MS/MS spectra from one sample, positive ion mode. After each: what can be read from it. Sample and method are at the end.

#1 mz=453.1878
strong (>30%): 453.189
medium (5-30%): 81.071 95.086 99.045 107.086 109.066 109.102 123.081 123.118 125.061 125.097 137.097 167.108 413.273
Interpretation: Composition C24H30NaO7+; not identified further. Another ion of the same compound would help confirm this. Confidence 0.96. RT = 4.6 min.
Assigned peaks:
- 81.071 C6H9+
- 95.086 C7H11+
- 99.045 C5H7O2+
- 107.086 C8H11+
- 109.066 C7H9O+
- 109.102 C8H13+
- 123.081 C8H11O+
- 123.118 C9H15+
- 125.061 C7H9O2+
- 125.097 C8H13O+
- 453.189 C24H30NaO7+ (precursor)

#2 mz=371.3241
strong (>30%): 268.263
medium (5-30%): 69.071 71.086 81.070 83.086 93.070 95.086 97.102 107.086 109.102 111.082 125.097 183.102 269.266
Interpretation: Composition C21H43N2O3+; not identified further. Confidence 1.00. RT = 4.8 min.
Assigned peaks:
- 69.071 C5H9+
- 71.086 C5H11+
- 81.070 C6H9+
- 83.086 C6H11+
- 93.070 C7H9+
- 95.086 C7H11+
- 97.102 C7H13+
- 107.086 C8H11+
- 109.102 C8H13+
- 111.082 C7H11O+
- 125.097 C8H13O+
- 183.102 C10H15O3+ (C11H28N2 lost)
- 268.263 C17H34NO+ (C4H9NO2 lost)

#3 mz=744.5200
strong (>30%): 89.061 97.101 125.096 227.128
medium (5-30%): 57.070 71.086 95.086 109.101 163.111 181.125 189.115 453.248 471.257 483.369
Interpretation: Composition C40H74NO11+; not identified further. Confidence 0.98. RT = 5.8 min.
Assigned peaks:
- 57.070 C4H9+
- 71.086 C5H11+
- 95.086 C7H11+
- 97.101 C7H13+
- 109.101 C8H13+
- 125.096 C8H13O+
- 163.111 C11H15O+
- 227.128 C12H19O4+
- 471.257 C24H39O9+
- 483.369 C28H51O6+

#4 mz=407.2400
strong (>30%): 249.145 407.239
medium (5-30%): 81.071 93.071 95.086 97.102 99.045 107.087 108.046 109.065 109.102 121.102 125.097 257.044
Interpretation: Ion C21H36NaO6+, likely [M+Na]+ of C21H36O6; structure open. Confidence 0.92. RT = 4.9 min.
Assigned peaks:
- 81.071 C6H9+
- 93.071 C7H9+
- 95.086 C7H11+
- 97.102 C7H13+
- 99.045 C5H7O2+
- 107.087 C8H11+
- 109.065 C7H9O+
- 109.102 C8H13+
- 121.102 C9H13+
- 249.145 C13H22NaO3+ (C8H14O3 lost)
- 407.239 C21H36NaO6+ (precursor)

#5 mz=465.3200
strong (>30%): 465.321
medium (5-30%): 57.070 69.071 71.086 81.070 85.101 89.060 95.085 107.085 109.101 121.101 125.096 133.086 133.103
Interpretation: Ion C27H45O6+; neutral C27H44O6, RDBE 6; structure open. RT = 5.4 min.
Assigned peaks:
- 57.070 C4H9+
- 69.071 C5H9+
- 71.086 C5H11+
- 81.070 C6H9+
- 85.101 C6H13+
- 95.085 C7H11+
- 107.085 C8H11+
- 109.101 C8H13+
- 121.101 C9H13+
- 125.096 C8H13O+
- 465.321 C27H45O6+ (precursor)

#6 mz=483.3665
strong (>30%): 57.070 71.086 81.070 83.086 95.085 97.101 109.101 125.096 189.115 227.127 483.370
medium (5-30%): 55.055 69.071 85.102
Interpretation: Composition C28H51O6+; not identified further. Possibly formed in the source. Confidence 0.94. RT = 5.7 min.
Assigned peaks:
- 55.055 C4H7+
- 57.070 C4H9+
- 69.071 C5H9+
- 71.086 C5H11+
- 81.070 C6H9+
- 83.086 C6H11+
- 85.102 C6H13+
- 95.085 C7H11+
- 97.101 C7H13+
- 109.101 C8H13+
- 125.096 C8H13O+
- 227.127 C12H19O4+
- 483.370 C28H51O6+ (precursor)

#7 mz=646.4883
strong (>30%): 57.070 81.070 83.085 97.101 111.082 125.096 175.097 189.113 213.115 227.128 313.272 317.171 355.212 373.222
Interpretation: Composition C35H68NO9+; not identified further. Likely class: Fatty Acyls. Confidence 0.99. RT = 5.8 min.
Assigned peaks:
- 57.070 C4H9+
- 81.070 C6H9+
- 83.085 C6H11+
- 97.101 C7H13+
- 111.082 C7H11O+
- 125.096 C8H13O+
- 175.097 C8H15O4+
- 189.113 C9H17O4+
- 227.128 C12H19O4+
- 313.272 C19H37O3+
- 355.212 C19H31O6+
- 373.222 C19H33O7+

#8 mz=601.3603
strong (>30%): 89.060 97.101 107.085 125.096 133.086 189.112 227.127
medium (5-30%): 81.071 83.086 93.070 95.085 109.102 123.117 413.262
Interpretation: Composition C31H53O11+; not identified further. Another ion of the same compound would help confirm this. Confidence 0.92. RT = 5.0 min.
Assigned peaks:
- 81.071 C6H9+
- 83.086 C6H11+
- 89.060 C4H9O2+
- 93.070 C7H9+
- 95.085 C7H11+
- 97.101 C7H13+
- 107.085 C8H11+
- 109.102 C8H13+
- 123.117 C9H15+
- 125.096 C8H13O+
- 133.086 C6H13O3+
- 189.112 C9H17O4+
- 227.127 C12H19O4+

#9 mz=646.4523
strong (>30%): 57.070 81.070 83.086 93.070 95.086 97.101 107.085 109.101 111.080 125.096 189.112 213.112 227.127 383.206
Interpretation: Composition C34H64NO10+; not identified further. Likely class: Glycerolipids. Confidence 0.95. RT = 5.6 min.
Assigned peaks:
- 57.070 C4H9+
- 81.070 C6H9+
- 83.086 C6H11+
- 93.070 C7H9+
- 95.086 C7H11+
- 97.101 C7H13+
- 107.085 C8H11+
- 109.101 C8H13+
- 111.080 C7H11O+
- 125.096 C8H13O+
- 189.112 C9H17O4+
- 213.112 C11H17O4+
- 227.127 C12H19O4+

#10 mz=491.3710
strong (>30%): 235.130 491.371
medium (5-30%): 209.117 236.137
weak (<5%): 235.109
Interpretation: Ion C28H52NaO5+, likely [M+Na]+ of C28H52O5; structure open. Confidence 0.98. RT = 6.0 min.
Assigned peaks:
- 209.117 C12H17O3+
- 235.130 C12H20NaO3+
- 491.371 C28H52NaO5+ (precursor)

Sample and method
Organism: Homo sapiens
Instrument: Q Exactive
Preparation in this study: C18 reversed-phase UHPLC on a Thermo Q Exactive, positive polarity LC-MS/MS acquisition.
Material: feces
Method: C18 RP-UHPLC, positive mode, Q Exactive
Data set: ONR HumanStudy
